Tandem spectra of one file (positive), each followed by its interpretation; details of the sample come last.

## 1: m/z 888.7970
moz = 575.502; ab = 13; id = C37H67O4+
moz = 577.514; ab = 7
moz = 587.502; ab = 5; id = C38H67O4+
moz = 589.517; ab = 75; id = C38H69O4+
moz = 591.532; ab = 60; id = C38H71O4+
moz = 601.517; ab = 59; id = C39H69O4+
moz = 603.532; ab = 24; id = C39H71O4+
moz = 615.533; ab = 18; id = C40H71O4+
moz = 871.772; ab = 11; id = C56H103O6+ loss of NH3
moz = 888.795; ab = 100; id = C56H106NO6+ (precursor)
Assignment: triacylglycerol; TG 53:3; C56H102O6; [M+NH4]+. RT = 636 s

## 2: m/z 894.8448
moz = 523.469; ab = 3
moz = 551.503; ab = 6; id = C35H67O4+
moz = 565.519; ab = 5; id = C36H69O4+
moz = 579.532; ab = 8; id = C37H71O4+
moz = 593.547; ab = 36; id = C38H73O4+
moz = 607.563; ab = 17; id = C39H75O4+
moz = 621.576; ab = 31
moz = 635.595; ab = 6; id = C41H79O4+
moz = 649.609; ab = 7; id = C42H81O4+
moz = 894.843; ab = 100; id = C56H112NO6+ (precursor)
Assignment: triacylglycerol; TG 53:0; C56H108O6; [M+NH4]+. RT = 672 s

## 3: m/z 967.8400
moz = 59.064; ab = 6
moz = 578.518; ab = 1; id = C36H68NO4+
moz = 670.568; ab = 1
moz = 882.761; ab = 32; id = C56H100NO6+ loss of C5H11N
moz = 885.757; ab = 2
moz = 907.706; ab = 1
moz = 950.808; ab = 1
moz = 950.846; ab = 1
moz = 958.792; ab = 2
moz = 967.837; ab = 100; id = C61H111N2O6+ (precursor)
Assignment: Composition C61H111N2O6+; not identified further. Another ion of the same compound would help confirm this. (p = 0.96). RT = 637 s

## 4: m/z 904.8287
moz = 265.253; ab = 7; id = C18H33O+
moz = 577.514; ab = 46
moz = 603.528; ab = 73
moz = 605.543; ab = 100; id = C38H71NO4+•
moz = 607.158; ab = 9
moz = 607.547; ab = 11
moz = 631.560; ab = 50
moz = 887.800; ab = 19
moz = 901.925; ab = 6
moz = 904.822; ab = 57
Assignment: Precursor ion composition C57H110NO6+; no structure assigned. RT = 652 s

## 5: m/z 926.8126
moz = 339.291; ab = 5; id = C21H39O3+
moz = 577.517; ab = 35; id = C37H69O4+
moz = 603.533; ab = 26; id = C39H71O4+
moz = 605.548; ab = 22; id = C39H73O4+
moz = 625.518; ab = 14; id = C41H69O4+
moz = 627.533; ab = 41; id = C41H71O4+
moz = 629.546; ab = 7
moz = 653.549; ab = 32; id = C43H73O4+
moz = 909.785; ab = 36
moz = 926.809; ab = 100; id = C59H108NO6+ (precursor)
Assignment: Precursor ion composition C59H108NO6+; no structure assigned. RT = 637 s

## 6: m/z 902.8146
moz = 265.253; ab = 6; id = C18H33O+
moz = 575.501; ab = 12; id = C37H67O4+
moz = 577.516; ab = 20; id = C37H69O4+
moz = 601.514; ab = 65
moz = 603.529; ab = 100
moz = 605.544; ab = 60
moz = 629.547; ab = 30; id = C41H73O4+
moz = 885.786; ab = 27; id = C57H105O6+ loss of NH3
moz = 899.914; ab = 6
moz = 902.807; ab = 88
Assignment: [M+NH4]+ of TG 54:3, C57H104O6 (rule-based lipid annotation). RT = 643 s

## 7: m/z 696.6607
moz = 161.133; ab = 4
moz = 189.163; ab = 2
moz = 215.179; ab = 2
moz = 243.214; ab = 2
moz = 259.240; ab = 3
moz = 369.351; ab = 100; id = C27H45+
moz = 397.381; ab = 34; id = C29H49+
moz = 579.528; ab = 6
moz = 581.539; ab = 52
moz = 696.652; ab = 39
Assignment: [M+NH4]+ of CE 20:1, C47H82O2 (rule-based lipid annotation). The chain is known only by its carbons and double bonds. RT = 680 s

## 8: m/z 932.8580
moz = 575.502; ab = 13; id = C37H67O4+
moz = 577.515; ab = 9
moz = 603.531; ab = 16; id = C39H71O4+
moz = 605.544; ab = 9
moz = 631.562; ab = 17; id = C41H75O4+
moz = 633.579; ab = 30; id = C41H77O4+
moz = 635.597; ab = 16; id = C41H79O4+
moz = 659.595; ab = 22; id = C43H79O4+
moz = 661.613; ab = 3; id = C43H81O4+
moz = 932.858; ab = 100; id = C59H114NO6+ (precursor)
Assignment: [M+NH4]+ of TG 56:2, C59H110O6 (rule-based lipid annotation). RT = 670 s

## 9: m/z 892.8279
moz = 565.516; ab = 2; id = C36H69O4+
moz = 577.516; ab = 7; id = C37H69O4+
moz = 579.532; ab = 5; id = C37H71O4+
moz = 591.533; ab = 36; id = C38H71O4+
moz = 593.547; ab = 35; id = C38H73O4+
moz = 605.548; ab = 32; id = C39H73O4+
moz = 607.562; ab = 2
moz = 619.562; ab = 16; id = C40H75O4+
moz = 633.580; ab = 1
moz = 892.826; ab = 100; id = C56H110NO6+ (precursor)
Assignment: Lipid: TG 53:1 (C56H106O6, [M+NH4]+). RT = 659 s

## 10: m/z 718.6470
moz = 161.134; ab = 3
moz = 259.243; ab = 2
moz = 369.351; ab = 100; id = C27H45+
moz = 397.382; ab = 12; id = C29H49+
moz = 718.645; ab = 33; id = C49H84NO2+ (precursor)
Assignment: [M+NH4]+ of CE 22:4, C49H80O2 (rule-based lipid annotation). Double-bond position and branching are not determined. RT = 656 s

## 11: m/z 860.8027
moz = 537.527; ab = 2
moz = 561.521; ab = 37; id = C37H69O3+
moz = 563.538; ab = 60; id = C37H71O3+
moz = 573.495; ab = 2
moz = 575.504; ab = 11; id = C37H67O4+
moz = 587.538; ab = 47; id = C39H71O3+
moz = 589.554; ab = 6
moz = 601.518; ab = 10
moz = 843.778; ab = 17
moz = 860.794; ab = 100
Assignment: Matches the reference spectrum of TG O-52:3: C55H102O5, ion [M+NH4]+. Only the total of carbons and double bonds is known. Class: ether triacylglycerol. RT = 651 s

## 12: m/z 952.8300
moz = 577.517; ab = 7; id = C37H69O4+
moz = 603.532; ab = 9; id = C39H71O4+
moz = 605.546; ab = 9
moz = 631.560; ab = 5
moz = 651.527; ab = 12; id = C42H69NO4+•
moz = 653.546; ab = 18
moz = 655.560; ab = 3
moz = 679.558; ab = 7; id = C44H73NO4+•
moz = 935.798; ab = 18
moz = 952.824; ab = 100; id = C61H110NO6+ (precursor)
Assignment: Formula only (level 4): ion C61H110NO6+; adduct uncertain. RT = 639 s

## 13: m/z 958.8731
moz = 575.500; ab = 6
moz = 601.516; ab = 14; id = C39H69O4+
moz = 603.532; ab = 9; id = C39H71O4+
moz = 657.574; ab = 5; id = C42H75NO4+•
moz = 659.595; ab = 27; id = C43H79O4+
moz = 661.609; ab = 20
moz = 685.608; ab = 9
moz = 687.623; ab = 2
moz = 941.845; ab = 4
moz = 958.872; ab = 100; id = C61H116NO6+ (precursor)
Assignment: Precursor ion composition C61H116NO6+; no structure assigned. RT = 670 s

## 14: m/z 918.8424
moz = 577.517; ab = 6; id = C37H69O4+
moz = 591.531; ab = 9; id = C38H71O4+
moz = 603.532; ab = 9; id = C39H71O4+
moz = 605.548; ab = 12; id = C39H73O4+
moz = 617.547; ab = 15; id = C40H73O4+
moz = 619.563; ab = 35; id = C40H75O4+
moz = 621.581; ab = 4; id = C40H77O4+
moz = 631.561; ab = 9
moz = 645.578; ab = 10; id = C42H77O4+
moz = 918.843; ab = 100; id = C58H112NO6+ (precursor)
Assignment: Level 3: TG 55:2 | C58H108O6 | [M+NH4]+. Sum composition; the individual chains are not resolved. RT = 660 s

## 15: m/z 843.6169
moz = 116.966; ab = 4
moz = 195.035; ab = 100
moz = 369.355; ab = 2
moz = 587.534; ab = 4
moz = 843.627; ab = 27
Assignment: No confident match or formula. RT = 649 s

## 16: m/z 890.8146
moz = 577.517; ab = 31; id = C37H69O4+
moz = 589.517; ab = 19; id = C38H69O4+
moz = 591.531; ab = 100
moz = 593.546; ab = 12
moz = 603.531; ab = 74; id = C39H71O4+
moz = 605.547; ab = 11; id = C39H73O4+
moz = 617.548; ab = 36; id = C40H73O4+
moz = 873.786; ab = 9; id = C56H105O6+ loss of NH3
moz = 887.951; ab = 4
moz = 890.809; ab = 88; id = C56H108NO6+ (precursor)
Assignment: [M+NH4]+ of TG 53:2, C56H104O6 (rule-based lipid annotation). RT = 647 s

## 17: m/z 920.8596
moz = 549.486; ab = 3; id = C35H65O4+
moz = 551.498; ab = 3
moz = 577.517; ab = 6; id = C37H69O4+
moz = 619.562; ab = 8
moz = 621.581; ab = 10; id = C40H77O4+
moz = 647.594; ab = 19; id = C42H79O4+
moz = 649.608; ab = 8
moz = 661.608; ab = 3
moz = 675.627; ab = 4; id = C44H83O4+
moz = 920.862; ab = 100; id = C58H114NO6+ (precursor)
Assignment: triacylglycerol; TG 55:1; C58H110O6; [M+NH4]+. RT = 676 s

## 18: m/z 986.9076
moz = 575.507; ab = 2; id = C37H67O4+
moz = 601.507; ab = 1
moz = 603.531; ab = 16
moz = 664.622; ab = 1
moz = 665.633; ab = 1
moz = 687.624; ab = 32
moz = 689.636; ab = 4; id = C44H83NO4+•
moz = 713.644; ab = 3; id = C47H85O4+
moz = 969.872; ab = 3
moz = 986.900; ab = 100
Assignment: Lipid: TG 60:3 (C63H116O6, [M+NH4]+). Only the total of carbons and double bonds is known. RT = 678 s

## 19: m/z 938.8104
moz = 591.534; ab = 22; id = C38H71O4+
moz = 617.551; ab = 4; id = C40H73O4+
moz = 639.531; ab = 4
moz = 641.555; ab = 3; id = C42H73O4+
moz = 651.542; ab = 4; id = C39H73NO6+•
moz = 855.747; ab = 2; id = C55H99O6+ loss of C5H9N
moz = 856.738; ab = 35; id = C54H98NO6+ loss of C6H10
moz = 921.782; ab = 2
moz = 935.791; ab = 2
moz = 938.810; ab = 100; id = C60H108NO6+ (precursor)
Assignment: Precursor ion composition C60H108NO6+; no structure assigned. RT = 637 s

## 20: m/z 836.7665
moz = 535.471; ab = 5; id = C34H63O4+
moz = 537.485; ab = 78; id = C34H65O4+
moz = 549.487; ab = 18; id = C35H65O4+
moz = 551.502; ab = 31; id = C35H67O4+
moz = 563.501; ab = 100; id = C36H67O4+
moz = 565.518; ab = 13; id = C36H69O4+
moz = 577.517; ab = 64; id = C37H69O4+
moz = 591.532; ab = 11; id = C38H71O4+
moz = 819.738; ab = 3
moz = 836.764; ab = 96; id = C52H102NO6+ (precursor)
Assignment: [M+NH4]+ of TG 49:1, C52H98O6 (rule-based lipid annotation). RT = 633 s

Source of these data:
Source: Homo sapiens
Sample: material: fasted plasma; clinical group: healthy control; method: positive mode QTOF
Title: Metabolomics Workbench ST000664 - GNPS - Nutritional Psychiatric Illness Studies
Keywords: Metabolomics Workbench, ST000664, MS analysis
